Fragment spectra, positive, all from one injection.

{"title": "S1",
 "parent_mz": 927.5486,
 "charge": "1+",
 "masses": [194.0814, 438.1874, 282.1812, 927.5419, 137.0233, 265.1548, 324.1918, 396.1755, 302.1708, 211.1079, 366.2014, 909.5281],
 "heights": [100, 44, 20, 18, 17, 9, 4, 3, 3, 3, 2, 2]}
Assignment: Unassigned. RT = 325 s

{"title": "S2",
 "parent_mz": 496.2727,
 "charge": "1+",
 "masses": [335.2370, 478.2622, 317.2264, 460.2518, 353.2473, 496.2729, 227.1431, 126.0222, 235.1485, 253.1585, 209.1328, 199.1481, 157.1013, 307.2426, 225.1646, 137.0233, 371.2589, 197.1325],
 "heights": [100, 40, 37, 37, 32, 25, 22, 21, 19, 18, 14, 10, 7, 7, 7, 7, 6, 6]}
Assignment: The ion is C26H42NO6S+. Likely class: Steroids and steroid derivatives. Estimated probability 1.00. RT = 328 s.
Peaks:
  126.0222 C2H8NO3S+
  137.0233 C7H5O3+
  157.1013 C12H13+
  197.1325 C15H17+
  199.1481 C15H19+
  209.1328 C16H17+
  225.1646 C17H21+
  227.1431 C16H19O+
  235.1485 C18H19+
  253.1585 C18H21O+
  307.2426 C23H31+
  317.2264 C24H29+
  335.2370 C24H31O+
  353.2473 C24H33O2+
  371.2589 C24H35O3+
  460.2518 C26H38NO4S+ (2 H2O lost)
  478.2622 C26H40NO5S+ (H2O lost)
  496.2729 C26H42NO6S+ precursor

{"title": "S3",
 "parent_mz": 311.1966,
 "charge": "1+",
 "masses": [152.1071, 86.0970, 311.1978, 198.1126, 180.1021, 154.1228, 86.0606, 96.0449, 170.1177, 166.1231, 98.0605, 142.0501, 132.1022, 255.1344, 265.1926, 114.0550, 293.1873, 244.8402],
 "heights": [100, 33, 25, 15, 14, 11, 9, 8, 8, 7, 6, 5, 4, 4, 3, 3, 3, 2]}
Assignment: The ion is C16H27N2O4+. Likely class: Carboxylic acids and derivatives. Estimated probability 0.98. RT = 330 s.
Peaks:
  86.0606 C4H8NO+
  86.0970 C5H12N+
  96.0449 C5H6NO+
  98.0605 C5H8NO+
  132.1022 C6H14NO2+
  142.0501 C6H8NO3+
  152.1071 C9H14NO+
  154.1228 C9H16NO+
  166.1231 C10H16NO+
  170.1177 C9H16NO2+
  180.1021 C10H14NO2+
  198.1126 C10H16NO3+
  311.1978 C16H27N2O4+ precursor

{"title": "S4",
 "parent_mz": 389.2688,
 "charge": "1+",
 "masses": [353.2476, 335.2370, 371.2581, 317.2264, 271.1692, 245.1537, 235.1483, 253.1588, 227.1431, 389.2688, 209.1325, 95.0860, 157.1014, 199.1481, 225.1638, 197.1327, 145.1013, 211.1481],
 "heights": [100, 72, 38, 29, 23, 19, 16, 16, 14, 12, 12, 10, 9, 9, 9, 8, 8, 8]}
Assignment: The ion is C24H37O4+. Likely class: Steroids and steroid derivatives. Estimated probability 1.00. RT = 331 s.
Peaks:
  95.0860 C7H11+
  145.1013 C11H13+
  157.1014 C12H13+
  197.1327 C15H17+
  199.1481 C15H19+
  209.1325 C16H17+
  211.1481 C16H19+
  225.1638 C17H21+
  227.1431 C16H19O+
  245.1537 C16H21O2+
  271.1692 C18H23O2+
  317.2264 C24H29+ (H8O4 lost)
  335.2370 C24H31O+ (3 H2O lost)
  353.2476 C24H33O2+ (2 H2O lost)
  371.2581 C24H35O3+ (H2O lost)
  389.2688 C24H37O4+ precursor

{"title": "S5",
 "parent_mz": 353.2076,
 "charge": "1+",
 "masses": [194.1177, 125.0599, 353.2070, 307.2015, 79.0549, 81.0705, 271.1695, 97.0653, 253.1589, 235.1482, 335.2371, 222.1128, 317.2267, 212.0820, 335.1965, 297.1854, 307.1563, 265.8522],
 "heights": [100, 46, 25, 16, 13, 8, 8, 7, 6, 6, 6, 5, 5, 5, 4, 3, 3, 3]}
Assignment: Ion C18H29N2O5+, likely [M+H]+ of C18H28N2O5; structure open. Likely class: Carboxylic acids and derivatives. Estimated probability 0.93. RT = 334 s.
Peaks:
  79.0549 C6H7+
  81.0705 C6H9+
  97.0653 C6H9O+
  125.0599 C7H9O2+
  194.1177 C11H16NO2+
  222.1128 C12H16NO3+
  307.2015 C17H27N2O3+ (CH2O2 lost)
  353.2070 C18H29N2O5+ precursor

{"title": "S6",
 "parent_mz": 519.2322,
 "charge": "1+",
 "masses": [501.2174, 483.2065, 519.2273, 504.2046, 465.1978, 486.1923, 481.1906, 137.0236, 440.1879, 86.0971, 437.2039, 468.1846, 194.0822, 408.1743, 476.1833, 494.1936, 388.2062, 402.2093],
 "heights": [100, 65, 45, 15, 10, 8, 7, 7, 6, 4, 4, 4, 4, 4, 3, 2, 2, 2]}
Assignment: No confident match or formula. RT = 336 s

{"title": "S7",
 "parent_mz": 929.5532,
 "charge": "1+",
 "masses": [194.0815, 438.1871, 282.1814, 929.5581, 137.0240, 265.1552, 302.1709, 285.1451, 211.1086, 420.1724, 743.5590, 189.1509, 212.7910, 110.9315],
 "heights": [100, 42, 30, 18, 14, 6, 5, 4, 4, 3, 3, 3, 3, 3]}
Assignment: No annotation. RT = 342 s

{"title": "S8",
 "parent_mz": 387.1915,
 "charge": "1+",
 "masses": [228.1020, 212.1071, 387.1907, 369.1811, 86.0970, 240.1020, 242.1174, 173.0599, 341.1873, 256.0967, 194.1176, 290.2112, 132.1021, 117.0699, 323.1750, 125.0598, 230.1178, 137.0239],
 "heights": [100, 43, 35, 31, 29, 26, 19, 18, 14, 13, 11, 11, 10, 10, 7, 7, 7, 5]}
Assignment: Ion C21H27N2O5+, likely [M+H]+ of C21H26N2O5; structure open. Estimated probability 0.84. RT = 342 s.
Chance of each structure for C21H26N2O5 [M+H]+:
  8% CCC(C)C(C(=O)O)N(C(=O)CCCC(C)=O)C(=O)c1cc2ccccc2[nH]1
  4% CC(=O)C(=O)C(Cc1cocc1Nc1ccccc1)NC(CC(C)C)C(=O)O
  88% not listed
Peaks:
  86.0970 C5H12N+
  117.0699 C9H9+
  125.0598 C7H9O2+
  132.1021 C6H14NO2+
  137.0239 C7H5O3+
  173.0599 C11H9O2+
  194.1176 C11H16NO2+
  212.1071 C14H14NO+
  228.1020 C14H14NO2+
  230.1178 C14H16NO2+
  240.1020 C15H14NO2+
  242.1174 C15H16NO2+
  256.0967 C15H14NO3+
  323.1750 C20H23N2O2+ (CH2O2 + H2O lost)
  341.1873 C20H25N2O3+ (CH2O2 lost)
  369.1811 C21H25N2O4+ (H2O lost)
  387.1907 C21H27N2O5+ precursor

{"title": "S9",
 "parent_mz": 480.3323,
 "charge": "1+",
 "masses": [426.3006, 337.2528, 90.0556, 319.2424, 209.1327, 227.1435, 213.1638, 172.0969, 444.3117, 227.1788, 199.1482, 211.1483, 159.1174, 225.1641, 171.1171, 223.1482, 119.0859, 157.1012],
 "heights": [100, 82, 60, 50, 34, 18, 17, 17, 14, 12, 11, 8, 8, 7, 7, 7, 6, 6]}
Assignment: Level 2: Ala-CA | C27H45NO6 | [M+H]+ | CC(NC(=O)CCC(C)C1CCC2C3C(O)CC4CC(O)CCC4(C)C3CC(O)C12C)C(=O)O. RT = 343 s.
Peaks:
  90.0556 C3H8NO2+
  119.0859 C9H11+
  157.1012 C12H13+
  159.1174 C12H15+
  171.1171 C13H15+
  172.0969 C8H14NO3+ (*C(C)CCC(=O)NC(C)C(=O)O)
  199.1482 C15H19+
  209.1327 C16H17+
  211.1483 C16H19+
  213.1638 C16H21+
  223.1482 C17H19+
  225.1641 C17H21+
  227.1435 C16H19O+
  227.1788 C17H23+
  319.2424 C24H31+
  337.2528 C24H33O+
  426.3006 C27H40NO3+ (3 H2O lost)
  444.3117 C27H42NO4+ (2 H2O lost)

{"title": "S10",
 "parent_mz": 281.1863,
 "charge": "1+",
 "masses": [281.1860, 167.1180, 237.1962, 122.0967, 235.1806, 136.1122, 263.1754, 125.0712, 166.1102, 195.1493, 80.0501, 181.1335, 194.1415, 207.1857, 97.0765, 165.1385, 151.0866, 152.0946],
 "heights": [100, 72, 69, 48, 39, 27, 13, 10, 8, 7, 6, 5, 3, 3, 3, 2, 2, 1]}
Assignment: The ion is C15H25N2O3+. Estimated probability 0.99. RT = 346 s.
Peaks:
  80.0501 C5H6N+
  97.0765 C5H9N2+
  122.0967 C8H12N+
  125.0712 C6H9N2O+
  136.1122 C9H14N+
  166.1102 C9H14N2O+•
  167.1180 C9H15N2O+
  181.1335 C10H17N2O+
  195.1493 C11H19N2O+ (C4H6O2 lost)
  207.1857 C13H23N2+ (C2H2O3 lost)
  235.1806 C14H23N2O+ (CH2O2 lost)
  237.1962 C14H25N2O+ (CO2 lost)
  263.1754 C15H23N2O2+ (H2O lost)
  281.1860 C15H25N2O3+ precursor

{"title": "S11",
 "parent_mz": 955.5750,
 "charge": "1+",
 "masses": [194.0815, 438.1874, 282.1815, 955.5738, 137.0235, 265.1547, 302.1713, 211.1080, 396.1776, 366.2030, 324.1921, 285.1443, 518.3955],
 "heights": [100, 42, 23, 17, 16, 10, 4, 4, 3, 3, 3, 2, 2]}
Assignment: Not annotated. RT = 348 s

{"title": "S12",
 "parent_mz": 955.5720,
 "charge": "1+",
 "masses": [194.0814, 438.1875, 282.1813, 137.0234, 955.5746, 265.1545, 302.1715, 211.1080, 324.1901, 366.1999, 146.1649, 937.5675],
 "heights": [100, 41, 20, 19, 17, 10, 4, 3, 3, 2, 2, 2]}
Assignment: Unassigned. RT = 349 s

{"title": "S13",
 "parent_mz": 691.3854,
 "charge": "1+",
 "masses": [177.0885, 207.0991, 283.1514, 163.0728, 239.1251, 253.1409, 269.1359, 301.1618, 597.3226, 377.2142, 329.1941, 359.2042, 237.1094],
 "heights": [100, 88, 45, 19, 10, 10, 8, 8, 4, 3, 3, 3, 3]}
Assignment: Unassigned. RT = 358 s

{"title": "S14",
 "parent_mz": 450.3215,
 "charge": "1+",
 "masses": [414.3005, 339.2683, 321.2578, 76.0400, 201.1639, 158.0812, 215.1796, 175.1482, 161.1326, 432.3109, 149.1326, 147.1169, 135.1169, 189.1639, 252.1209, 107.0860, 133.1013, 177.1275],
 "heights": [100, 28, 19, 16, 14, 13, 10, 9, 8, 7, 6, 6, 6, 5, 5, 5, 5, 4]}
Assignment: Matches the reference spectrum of Glycoursodeoxycholic acid. Formula C26H43NO5, ion [M+H]+, structure CC(CCC(=O)NCC(=O)O)C1CCC2C3C(O)CC4CC(O)CCC4(C)C3CCC12C. The isomer glycodeoxycholic acid (CC(CCC(=O)NCC(=O)O)C1CCC2C3CCC4CC(O)CCC4(C)C3CC(O)C12C) fits about as well. RT = 359 s.
Peaks:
  76.0400 C2H6NO2+
  107.0860 C8H11+
  133.1013 C10H13+
  135.1169 C10H15+
  147.1169 C11H15+
  149.1326 C11H17+
  158.0812 C7H12NO3+
  161.1326 C12H17+
  175.1482 C13H19+
  177.1275 C12H17O+
  189.1639 C14H21+
  201.1639 C15H21+
  215.1796 C16H23+
  321.2578 C24H33+
  339.2683 C24H35O+
  414.3005 C26H40NO3+ (2 H2O lost)
  432.3109 C26H42NO4+ (H2O lost)

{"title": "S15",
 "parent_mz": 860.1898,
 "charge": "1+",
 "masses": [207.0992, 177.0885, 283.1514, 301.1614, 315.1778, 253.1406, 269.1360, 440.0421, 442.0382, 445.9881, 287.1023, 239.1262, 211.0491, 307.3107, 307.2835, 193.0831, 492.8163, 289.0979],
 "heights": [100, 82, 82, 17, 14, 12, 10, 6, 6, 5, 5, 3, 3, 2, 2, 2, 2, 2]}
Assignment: Unassigned. RT = 368 s

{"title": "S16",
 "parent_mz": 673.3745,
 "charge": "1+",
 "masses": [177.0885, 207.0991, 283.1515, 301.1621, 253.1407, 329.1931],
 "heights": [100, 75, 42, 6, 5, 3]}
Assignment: Unassigned. RT = 376 s

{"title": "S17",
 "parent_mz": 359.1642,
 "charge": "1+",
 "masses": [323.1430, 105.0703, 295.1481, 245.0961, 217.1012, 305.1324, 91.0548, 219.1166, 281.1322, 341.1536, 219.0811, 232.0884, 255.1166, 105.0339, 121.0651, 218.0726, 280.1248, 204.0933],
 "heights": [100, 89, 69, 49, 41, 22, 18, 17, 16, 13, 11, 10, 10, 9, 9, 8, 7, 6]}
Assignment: The ion is C24H23O3+. Estimated probability 0.98. RT = 386 s.
Peaks:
  91.0548 C7H7+
  105.0339 C7H5O+
  105.0703 C8H9+
  121.0651 C8H9O+
  217.1012 C17H13+
  219.0811 C16H11O+
  219.1166 C17H15+
  245.0961 C18H13O+
  255.1166 C20H15+
  281.1322 C22H17+ (C2H6O3 lost)
  295.1481 C23H19+ (CH2O2 + H2O lost)
  305.1324 C24H17+ (3 H2O lost)
  323.1430 C24H19O+ (2 H2O lost)
  341.1536 C24H21O2+ (H2O lost)

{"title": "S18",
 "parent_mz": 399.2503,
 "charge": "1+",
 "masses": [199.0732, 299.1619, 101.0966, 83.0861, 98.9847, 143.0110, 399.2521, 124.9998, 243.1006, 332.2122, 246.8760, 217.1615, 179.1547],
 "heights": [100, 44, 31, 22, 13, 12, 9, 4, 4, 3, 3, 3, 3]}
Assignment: [M+H]+ of Tri(butoxyethyl)phosphate (C18H39O7P); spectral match. CCCCOCCOP(=O)(OCCOCCCC)OCCOCCCC. Compound class: Organic acids and derivatives / Organic phosphoric acids and derivatives. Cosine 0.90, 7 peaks. RT = 397 s.
Peaks:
  83.0861 C6H11+
  98.9847 H4O4P+
  101.0966 C6H13O+ (*CCOCCCC)
  124.9998 C2H6O4P+
  143.0110 C2H8O5P+
  199.0732 C6H16O5P+
  299.1619 C12H28O6P+ (*OP(=O)(OCCOCCCC)OCCOCCCC)
  399.2521 C18H40O7P+ precursor

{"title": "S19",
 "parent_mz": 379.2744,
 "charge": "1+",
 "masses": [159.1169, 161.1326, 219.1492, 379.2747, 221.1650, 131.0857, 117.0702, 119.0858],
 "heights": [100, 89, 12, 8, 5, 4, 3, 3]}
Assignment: The ion is C25H35N2O+. Estimated probability 1.00. RT = 408 s.
Peaks:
  159.1169 C12H15+
  161.1326 C12H17+
  219.1492 C13H19N2O+
  221.1650 C13H21N2O+
  379.2747 C25H35N2O+ precursor

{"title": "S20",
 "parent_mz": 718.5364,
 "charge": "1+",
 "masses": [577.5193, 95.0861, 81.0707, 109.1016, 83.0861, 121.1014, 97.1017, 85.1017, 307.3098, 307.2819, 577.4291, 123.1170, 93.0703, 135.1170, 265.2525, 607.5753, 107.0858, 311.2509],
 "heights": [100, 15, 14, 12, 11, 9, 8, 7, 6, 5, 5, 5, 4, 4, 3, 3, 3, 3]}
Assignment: PE 34:1, C39H76NO8P, [M+H]+; phosphatidylethanolamine by its class-specific fragments. RT = 413 s.
Peaks:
  81.0707 C6H9+
  83.0861 C6H11+
  85.1017 C6H13+
  93.0703 C7H9+
  95.0861 C7H11+
  97.1017 C7H13+
  109.1016 C8H13+
  121.1014 C9H13+
  123.1170 C9H15+
  577.5193 C37H69O4+

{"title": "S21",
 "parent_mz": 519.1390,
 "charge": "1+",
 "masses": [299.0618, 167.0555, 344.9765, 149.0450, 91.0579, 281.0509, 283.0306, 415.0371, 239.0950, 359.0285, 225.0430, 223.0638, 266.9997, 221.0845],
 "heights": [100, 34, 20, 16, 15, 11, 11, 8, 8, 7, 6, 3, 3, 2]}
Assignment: No confident match or formula. RT = 417 s

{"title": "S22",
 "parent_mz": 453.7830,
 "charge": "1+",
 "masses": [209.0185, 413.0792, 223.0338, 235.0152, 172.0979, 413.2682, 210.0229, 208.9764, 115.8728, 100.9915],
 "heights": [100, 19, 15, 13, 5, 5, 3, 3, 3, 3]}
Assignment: Not annotated. RT = 424 s

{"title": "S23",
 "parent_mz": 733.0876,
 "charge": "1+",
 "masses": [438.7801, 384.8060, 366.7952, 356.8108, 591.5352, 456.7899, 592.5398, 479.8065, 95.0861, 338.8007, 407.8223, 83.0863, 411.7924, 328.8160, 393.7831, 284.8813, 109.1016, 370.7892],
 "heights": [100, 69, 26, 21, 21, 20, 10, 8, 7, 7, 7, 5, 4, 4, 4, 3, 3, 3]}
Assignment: Unknown. RT = 431 s

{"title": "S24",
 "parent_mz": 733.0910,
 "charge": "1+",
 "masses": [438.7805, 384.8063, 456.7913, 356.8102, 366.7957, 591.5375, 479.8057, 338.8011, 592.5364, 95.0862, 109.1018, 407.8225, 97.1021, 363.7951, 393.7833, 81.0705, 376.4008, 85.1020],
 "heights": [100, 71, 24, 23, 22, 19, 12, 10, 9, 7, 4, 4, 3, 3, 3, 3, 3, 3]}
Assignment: No annotation. RT = 433 s

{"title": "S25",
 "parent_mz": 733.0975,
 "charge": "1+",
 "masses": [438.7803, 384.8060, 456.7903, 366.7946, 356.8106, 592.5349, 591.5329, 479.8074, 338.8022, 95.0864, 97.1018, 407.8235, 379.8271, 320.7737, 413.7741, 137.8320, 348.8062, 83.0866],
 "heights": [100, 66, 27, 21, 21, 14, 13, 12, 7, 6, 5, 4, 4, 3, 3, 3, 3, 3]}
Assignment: Unknown. RT = 434 s

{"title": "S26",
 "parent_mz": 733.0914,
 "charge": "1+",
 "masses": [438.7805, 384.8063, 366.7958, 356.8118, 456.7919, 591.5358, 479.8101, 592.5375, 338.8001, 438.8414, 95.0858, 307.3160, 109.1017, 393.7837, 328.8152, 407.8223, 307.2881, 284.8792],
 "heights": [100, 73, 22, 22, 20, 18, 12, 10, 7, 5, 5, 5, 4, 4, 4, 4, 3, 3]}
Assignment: Unassigned. RT = 439 s

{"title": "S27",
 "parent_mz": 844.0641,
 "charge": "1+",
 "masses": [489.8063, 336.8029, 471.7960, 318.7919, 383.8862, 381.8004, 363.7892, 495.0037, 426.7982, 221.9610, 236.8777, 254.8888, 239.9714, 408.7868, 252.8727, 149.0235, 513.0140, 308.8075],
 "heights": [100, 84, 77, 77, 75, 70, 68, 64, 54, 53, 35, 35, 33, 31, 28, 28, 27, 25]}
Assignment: Not annotated. RT = 459 s

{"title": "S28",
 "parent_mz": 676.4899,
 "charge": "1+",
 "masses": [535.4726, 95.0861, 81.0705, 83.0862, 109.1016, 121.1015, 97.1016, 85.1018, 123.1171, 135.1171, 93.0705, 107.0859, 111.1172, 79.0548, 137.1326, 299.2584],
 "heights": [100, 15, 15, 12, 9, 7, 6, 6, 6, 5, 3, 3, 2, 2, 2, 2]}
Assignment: phosphatidylethanolamine; PE 31:1; C36H70NO8P; [M+H]+. RT = 466 s.
Peaks:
  81.0705 C6H9+
  83.0862 C6H11+
  85.1018 C6H13+
  95.0861 C7H11+
  97.1016 C7H13+
  109.1016 C8H13+
  121.1015 C9H13+
  123.1171 C9H15+
  135.1171 C10H15+
  535.4726 C34H63O4+

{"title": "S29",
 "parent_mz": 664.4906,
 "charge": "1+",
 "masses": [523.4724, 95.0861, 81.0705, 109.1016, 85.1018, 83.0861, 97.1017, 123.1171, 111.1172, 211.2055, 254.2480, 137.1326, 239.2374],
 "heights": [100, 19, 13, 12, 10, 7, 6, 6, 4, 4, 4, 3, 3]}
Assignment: Level 3: PE 30:0 | C35H70NO8P | [M+H]+. RT = 478 s.
Peaks:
  81.0705 C6H9+
  83.0861 C6H11+
  85.1018 C6H13+
  95.0861 C7H11+
  97.1017 C7H13+
  109.1016 C8H13+
  123.1171 C9H15+
  523.4724 C33H63O4+

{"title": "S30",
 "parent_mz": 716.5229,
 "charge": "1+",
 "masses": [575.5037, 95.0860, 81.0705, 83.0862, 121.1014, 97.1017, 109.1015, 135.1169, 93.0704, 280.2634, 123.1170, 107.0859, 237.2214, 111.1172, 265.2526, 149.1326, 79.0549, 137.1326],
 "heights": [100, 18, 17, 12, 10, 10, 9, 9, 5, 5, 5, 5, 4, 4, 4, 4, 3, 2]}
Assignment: phosphatidylethanolamine; PE 34:2; C39H74NO8P; [M+H]+. Only the total of carbons and double bonds is known. RT = 499 s.
Peaks:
  81.0705 C6H9+
  83.0862 C6H11+
  93.0704 C7H9+
  95.0860 C7H11+
  97.1017 C7H13+
  107.0859 C8H11+
  109.1015 C8H13+
  121.1014 C9H13+
  123.1170 C9H15+
  135.1169 C10H15+
  237.2214 C16H29O+
  280.2634 C18H34NO+
  575.5037 C37H67O4+

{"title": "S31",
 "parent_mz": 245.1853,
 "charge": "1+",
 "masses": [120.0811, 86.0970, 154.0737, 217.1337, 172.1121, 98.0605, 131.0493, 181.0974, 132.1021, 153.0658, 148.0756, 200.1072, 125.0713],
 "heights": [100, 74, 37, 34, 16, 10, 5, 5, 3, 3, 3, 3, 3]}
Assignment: Ion C12H25N2O3+, likely [M+H]+ of C12H24N2O3; structure open. Likely class: Carboxylic acids and derivatives. Estimated probability 0.94. RT = 675 s.
Chance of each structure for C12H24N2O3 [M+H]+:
  30% Leucylleucine, CC(C)CC(N)C(=O)NC(CC(C)C)C(=O)O
  5% H-Leu-Ile-OH, CCC(C)C(NC(=O)C(N)CC(C)C)C(=O)O
  3% Isoleucylisoleucine, CCC(C)C(N)C(=O)NC(C(=O)O)C(C)CC
  3% H-Ile-Leu-OH, CCC(C)C(N)C(=O)NC(CC(C)C)C(=O)O
  59% not listed
Peaks:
  86.0970 C5H12N+
  98.0605 C5H8NO+
  120.0811 C8H10N+
  131.0493 C9H7O+

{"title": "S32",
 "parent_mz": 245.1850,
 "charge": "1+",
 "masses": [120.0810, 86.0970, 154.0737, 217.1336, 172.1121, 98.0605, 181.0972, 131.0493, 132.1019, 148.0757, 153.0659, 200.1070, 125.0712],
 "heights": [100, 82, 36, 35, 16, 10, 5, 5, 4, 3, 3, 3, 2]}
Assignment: Ion C12H25N2O3+, likely [M+H]+ of C12H24N2O3; structure open. Likely class: Carboxylic acids and derivatives. Estimated probability 0.94. RT = 700 s.
Chance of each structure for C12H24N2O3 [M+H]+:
  30% Leucylleucine, CC(C)CC(N)C(=O)NC(CC(C)C)C(=O)O
  5% H-Leu-Ile-OH, CCC(C)C(NC(=O)C(N)CC(C)C)C(=O)O
  3% Isoleucylisoleucine, CCC(C)C(N)C(=O)NC(C(=O)O)C(C)CC
  3% H-Ile-Leu-OH, CCC(C)C(N)C(=O)NC(CC(C)C)C(=O)O
  59% not listed
Peaks:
  86.0970 C5H12N+
  98.0605 C5H8NO+
  120.0810 C8H10N+
  131.0493 C9H7O+

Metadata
Species: Alteromonas
Instrument: Q Exactive
Method: native ESI with post-column iron addition
Extract: PPL SPE, acidified to pH 2
Medium: iron-free medium
Genotype: wild type
Study: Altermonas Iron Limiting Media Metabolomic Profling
